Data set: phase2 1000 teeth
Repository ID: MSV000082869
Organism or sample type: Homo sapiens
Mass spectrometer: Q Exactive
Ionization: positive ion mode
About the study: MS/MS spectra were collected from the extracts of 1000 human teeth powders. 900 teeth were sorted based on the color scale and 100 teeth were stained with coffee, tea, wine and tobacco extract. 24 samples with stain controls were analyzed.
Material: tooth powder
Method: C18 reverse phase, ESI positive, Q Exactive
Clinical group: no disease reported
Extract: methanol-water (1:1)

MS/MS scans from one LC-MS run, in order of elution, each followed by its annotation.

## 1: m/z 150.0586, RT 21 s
# intense, over 33%
104.0530 [C4H10NS+ (loss of CH2O2)] 133.0320 [C5H9O2S+ (loss of NH3)]
# moderate, 8 to 33%
87.0265 [C4H7S+ (loss of CH5NO2)] 102.0552 [C4H8NO2+ (loss of CH4S)] 150.0582 [precursor]
# faint, up to 8%
85.0286
Call: [M+H]+ of C5H11NO2S: Methionine, CSCCC(N)C(=O)O. Class: Carboxylic acids and derivatives.
Possible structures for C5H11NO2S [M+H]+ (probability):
  Methionine, CSCCC(N)C(=O)O, p=91%
  other, p=9%

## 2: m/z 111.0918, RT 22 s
# intense, over 33%
111.0919 [precursor]
# moderate, 8 to 33%
83.0606 [C4H7N2+ (loss of C2H4)]
# faint, up to 8%
79.0182 82.0528 82.0654 [C5H8N+ (loss of CH3N)] 84.0448 84.0810 [C5H10N+ (loss of HCN)] 87.9939 88.0045 88.0233 93.0430 94.0289 94.0653 [C6H8N+ (loss of NH3)] 96.0684 97.0096 101.0253 106.0042
Call: Ion formula C6H11N2+; adduct and structure open.

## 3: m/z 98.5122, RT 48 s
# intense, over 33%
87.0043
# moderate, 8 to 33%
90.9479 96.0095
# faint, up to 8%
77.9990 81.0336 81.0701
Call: Unassigned.

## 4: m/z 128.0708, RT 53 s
# intense, over 33%
100.0759 [C5H10NO+ (loss of CO)] 128.0709 [precursor]
# moderate, 8 to 33%
86.0603 [C4H8NO+ (loss of C2H2O)]
# faint, up to 8%
82.0654 [C5H8N+ (loss of CH2O2)] 83.0494 83.0858 84.0811 86.0967 86.9562 86.9644 100.0245 105.0035 110.0603 [C6H8NO+ (loss of H2O)] 111.0555
Call: Ion formula C6H10NO2+; adduct and structure open.

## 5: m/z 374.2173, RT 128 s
# intense, over 33%
160.0972 [C7H14NO3+]
# moderate, 8 to 33%
84.0810 86.0966 103.0392 [C4H7O3+] 123.1170 [C9H15+] 374.2187 [precursor]
# faint, up to 8%
81.0703 [C6H9+] 115.0392 [C5H7O3+] 120.0657 132.1025 186.1128 [C9H16NO3+] 197.1286 215.1407
Call: The ion is best explained as C18H32NO7+.

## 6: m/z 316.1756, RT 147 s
# intense, over 33%
102.0915 123.1170 [C9H15+]
# moderate, 8 to 33%
81.0701 [C6H9+] 115.0391 [C5H7O3+] 129.0546 [C6H9O3+] 135.0805 [C9H11O+] 165.0761 [C6H13O5+]
# faint, up to 8%
83.0492 84.0810 86.0964 95.0857 [C7H11+] 107.0856 [C8H11+] 111.0442 128.1068 133.0496 [C5H9O4+] 147.0655 [C6H11O4+] 216.1237 [C10H18NO4+] 255.1598
Call: Ion formula C15H26NO6+; adduct and structure open.

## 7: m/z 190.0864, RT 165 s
# intense, over 33%
96.0445 [C5H6NO+ (loss of C6H6O)] 190.0860 [precursor]
# faint, up to 8%
107.0490 [C7H7O+ (loss of C4H5NO)]
Call: Ion formula C11H12NO2+; adduct and structure open.

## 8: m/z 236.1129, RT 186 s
# intense, over 33%
159.0654 [C7H11O4+ (loss of C2H7NO2)]
# faint, up to 8%
105.0700 107.0492 113.0599 [C6H9O2+] 117.0549 120.0809 161.0959 162.0914
Call: [M+NH4]+ of C9H14O6: triacetin, CC(=O)OCC(COC(C)=O)OC(C)=O.
Possible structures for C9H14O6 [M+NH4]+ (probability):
  triacetin, CC(=O)OCC(COC(C)=O)OC(C)=O, p=90%
  other, p=10%

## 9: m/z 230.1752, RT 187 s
# intense, over 33%
137.0962 [C9H13O+ (loss of C3H11NO2)] 177.1276 [C12H17O+ (loss of 2 H2O + NH3)] 195.1381 [C12H19O2+ (loss of H2O + NH3)]
# moderate, 8 to 33%
121.1013 [C9H13+] 149.1327 [C11H17+ (loss of CH7NO3)] 213.1487 [C12H21O3+ (loss of NH3)]
# faint, up to 8%
85.0651 [C5H9O+] 107.0856 [C8H11+] 109.1013 [C8H13+] 111.0805 [C7H11O+] 119.0856 [C9H11+] 135.1169 [C10H15+ (loss of C2H9NO3)] 153.1275 [C10H17O+ (loss of C2H7NO2)] 159.1171 167.1432 [C11H19O+ (loss of CH5NO2)]
Call: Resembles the [M+NH4]+ spectrum of 2-((1S)-1-Hydroxypentyl)-4-methoxy-2,3-dihydropyran-6-one (CCCCC(O)C1CC(OC)=CC(=O)O1, m/z 232.1543); the precursor differs by +CH2 -O. So [M+NH4]+ of C12H20O3. The formula is firmer than the structure.

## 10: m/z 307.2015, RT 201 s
# intense, over 33%
307.2025 [precursor]
# moderate, 8 to 33%
86.0967 [C5H12N+] 105.0703 [C8H9+] 109.0649 [C7H9O+] 170.0604 261.1961 [C16H25N2O+ (loss of CH2O2)]
# faint, up to 8%
84.0813 [C5H10N+] 101.0350 [C3H5N2O2+] 111.0809 [C7H11O+] 111.0921 [C6H11N2+] 113.0351 [C4H5N2O2+] 115.0395 [C5H7O3+] 121.0652 [C8H9O+] 127.0759 [C7H11O2+] 129.1030 [C6H13N2O+] 151.1126 [C10H15O+] 157.0861 [C8H13O3+] 157.0982 [C7H13N2O2+] 177.0913 [C11H13O2+] 219.1509
Call: C17H27N2O3+; most likely C17H26N2O3 as [M+H]+. No structure assigned.

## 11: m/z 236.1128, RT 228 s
# intense, over 33%
159.0655 [C7H11O4+ (loss of C2H7NO2)]
# moderate, 8 to 33%
113.0599 [C6H9O2+] 119.0856 173.1327 183.1172
# faint, up to 8%
117.0549 131.0859 136.0845 145.1011 157.1015 168.0931 201.1273
Call: Ion formula C9H18NO6+; adduct and structure open.
Possible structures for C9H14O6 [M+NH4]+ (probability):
  triacetin, CC(=O)OCC(COC(C)=O)OC(C)=O, p=39%
  other, p=61%

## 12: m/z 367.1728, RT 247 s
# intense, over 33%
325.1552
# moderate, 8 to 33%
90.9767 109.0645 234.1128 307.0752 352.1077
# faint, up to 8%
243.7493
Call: Not annotated.
